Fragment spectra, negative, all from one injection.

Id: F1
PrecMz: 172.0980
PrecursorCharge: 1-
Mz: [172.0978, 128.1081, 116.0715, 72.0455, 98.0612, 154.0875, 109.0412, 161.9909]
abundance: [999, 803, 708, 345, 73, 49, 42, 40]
C8H14NO3-; most likely C8H15NO3 as [M-H]-. No structure assigned. Confidence 1.00. tR 269 s. CE 30.
Ranked candidates for C8H15NO3 [M-H]-: 5-(propanoylamino)pentanoic acid, CCC(=O)NCCCCC(=O)O (in silico) 0.15; not listed 0.85

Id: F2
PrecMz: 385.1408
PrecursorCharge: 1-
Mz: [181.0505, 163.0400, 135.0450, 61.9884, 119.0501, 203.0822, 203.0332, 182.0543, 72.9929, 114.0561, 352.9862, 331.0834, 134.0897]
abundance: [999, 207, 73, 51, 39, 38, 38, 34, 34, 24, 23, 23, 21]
Formula C20H22N2O6 ([M-H]-), rings plus double bonds: 11. No structure assigned. tR 272 s. CE 30.

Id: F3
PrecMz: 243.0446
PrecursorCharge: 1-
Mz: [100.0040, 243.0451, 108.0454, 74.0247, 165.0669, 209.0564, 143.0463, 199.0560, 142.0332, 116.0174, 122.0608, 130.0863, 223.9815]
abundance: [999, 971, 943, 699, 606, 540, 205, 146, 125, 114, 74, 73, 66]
No annotation. tR 273 s. CE 30.

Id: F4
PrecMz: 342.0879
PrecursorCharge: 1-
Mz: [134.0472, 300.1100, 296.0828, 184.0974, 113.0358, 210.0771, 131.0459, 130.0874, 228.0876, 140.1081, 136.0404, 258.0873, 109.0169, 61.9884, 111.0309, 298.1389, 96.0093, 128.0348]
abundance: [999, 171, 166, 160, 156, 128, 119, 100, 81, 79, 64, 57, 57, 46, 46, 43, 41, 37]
Assigned ions: 296.0828 C11H14N5O3S-, 184.0974 C9H14NO3-, 134.0472 C5H4N5-, 113.0358 C4H5N2O2-. The ion is C12H16N5O5S-. Likely class: 5'-deoxyribonucleosides. Confidence 0.99. tR 269 s. CE 30.

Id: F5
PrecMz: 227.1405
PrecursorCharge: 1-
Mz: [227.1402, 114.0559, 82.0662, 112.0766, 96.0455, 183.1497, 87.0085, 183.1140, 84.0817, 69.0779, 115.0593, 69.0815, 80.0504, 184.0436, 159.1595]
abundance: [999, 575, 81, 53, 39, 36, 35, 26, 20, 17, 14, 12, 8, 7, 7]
Assigned ions: 114.0559 C5H8NO2-, 112.0766 C6H10NO-, 82.0662 C5H8N-. The ion is C11H19N2O3-. Likely class: Carboxylic acids and derivatives. Confidence 1.00. tR 267 s. CE 30.

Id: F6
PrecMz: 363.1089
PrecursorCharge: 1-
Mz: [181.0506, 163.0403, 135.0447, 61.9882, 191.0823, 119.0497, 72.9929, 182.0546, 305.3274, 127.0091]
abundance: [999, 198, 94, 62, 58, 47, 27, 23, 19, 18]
Fragment formulas: 181.0506 C9H9O4-, 163.0403 C9H7O3-, 135.0447 C8H7O2-. The ion is C18H19O8-. Likely class: Phenylpropanoic acids. Confidence 1.00. tR 272 s. CE 30.

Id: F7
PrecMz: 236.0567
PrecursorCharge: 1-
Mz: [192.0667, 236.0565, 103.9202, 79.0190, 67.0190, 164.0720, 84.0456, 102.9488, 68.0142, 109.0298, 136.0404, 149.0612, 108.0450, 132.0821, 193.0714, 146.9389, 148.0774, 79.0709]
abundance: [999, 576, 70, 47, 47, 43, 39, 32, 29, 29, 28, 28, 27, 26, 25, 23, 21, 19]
Fragments: 192.0667 C10H10NO3-, 164.0720 C9H10NO2-, 79.0190 C5H3O-, 67.0190 C4H3O-. C11H10NO5-; most likely C11H11NO5 as [M-H]-. No structure assigned. Confidence 0.97. tR 269 s. CE 30.
Ranked candidates for C11H11NO5 [M-H]-: O=C(CN1C(=O)CCC1C(=O)O)c1ccco1 0.38; 5-[(2,6-dioxopiperidin-1-yl)methyl]furan-2-carboxylic acid, O=C(O)c1ccc(CN2C(=O)CCCC2=O)o1 0.03; not listed 0.59

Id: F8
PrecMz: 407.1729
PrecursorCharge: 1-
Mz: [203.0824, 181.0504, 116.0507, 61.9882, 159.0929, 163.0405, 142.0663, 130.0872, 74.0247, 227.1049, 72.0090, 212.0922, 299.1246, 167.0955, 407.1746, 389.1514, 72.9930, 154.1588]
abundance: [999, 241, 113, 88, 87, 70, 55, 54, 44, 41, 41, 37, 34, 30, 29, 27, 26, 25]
The ion is C22H23N4O4-. Confidence 0.99. tR 267 s. CE 30.

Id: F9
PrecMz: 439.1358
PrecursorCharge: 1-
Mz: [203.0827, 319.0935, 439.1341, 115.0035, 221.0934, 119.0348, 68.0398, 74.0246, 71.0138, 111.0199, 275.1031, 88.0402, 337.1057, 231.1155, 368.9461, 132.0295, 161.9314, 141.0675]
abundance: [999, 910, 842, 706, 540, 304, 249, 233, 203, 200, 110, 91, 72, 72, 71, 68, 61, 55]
Ion C19H23N2O10-; neutral C19H24N2O10, RDBE 9; structure open. tR 273 s. CE 30.

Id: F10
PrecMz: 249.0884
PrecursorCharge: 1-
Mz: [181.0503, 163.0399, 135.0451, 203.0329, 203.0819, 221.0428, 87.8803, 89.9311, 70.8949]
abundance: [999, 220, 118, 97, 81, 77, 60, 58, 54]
Assigned ions: 203.0819 C11H11N2O2-, 181.0503 C9H9O4-, 163.0399 C9H7O3-, 135.0451 C8H7O2-. The ion is C12H13N2O4-. Confidence 0.97. tR 272 s. CE 30.

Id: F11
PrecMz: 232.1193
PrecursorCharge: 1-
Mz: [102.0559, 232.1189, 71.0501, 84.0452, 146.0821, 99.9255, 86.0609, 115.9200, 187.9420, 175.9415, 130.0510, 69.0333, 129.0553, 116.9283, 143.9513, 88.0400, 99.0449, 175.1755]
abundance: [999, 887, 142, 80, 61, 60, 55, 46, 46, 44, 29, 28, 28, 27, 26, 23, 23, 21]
Peaks explained: 102.0559 C4H8NO2-, 84.0452 C4H6NO-, 71.0501 C4H7O-. C10H18NO5-; most likely C10H19NO5 as [M-H]-. No structure assigned. Likely class: Carboxylic acids and derivatives. Confidence 1.00. tR 270 s. CE 30.
Ranked candidates for C10H19NO5 [M-H]-: Hopantenic acid, CC(C)(CO)C(O)C(=O)NCCCC(=O)O 0.17; not listed 0.83

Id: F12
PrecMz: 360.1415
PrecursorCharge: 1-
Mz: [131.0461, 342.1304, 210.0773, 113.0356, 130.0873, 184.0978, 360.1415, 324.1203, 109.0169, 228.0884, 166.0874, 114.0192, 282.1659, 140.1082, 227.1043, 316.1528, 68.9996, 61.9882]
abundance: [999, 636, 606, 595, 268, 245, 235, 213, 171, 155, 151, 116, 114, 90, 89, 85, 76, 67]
Assigned ions: 342.1304 C14H20N3O7-, 210.0773 C10H12NO4-, 184.0978 C9H14NO3-, 131.0461 C4H7N2O3-, 130.0873 C6H12NO2-, 113.0356 C4H5N2O2-. C14H22N3O8-; most likely C14H23N3O8 as [M-H]-. No structure assigned. Likely class: Polypeptides. Confidence 0.98. tR 269 s. CE 30.
Ranked candidates for C14H23N3O8 [M-H]-: Asp-Asp-Leu, CC(C)CC(NC(=O)C(CC(=O)O)NC(=O)C(N)CC(=O)O)C(=O)O 0.13; Asp-Asp-Ile, CCC(C)C(NC(=O)C(CC(=O)O)NC(=O)C(N)CC(=O)O)C(=O)O 0.13; not listed 0.74

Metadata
Instrument: Thermo Scientific Q Exactive Plus
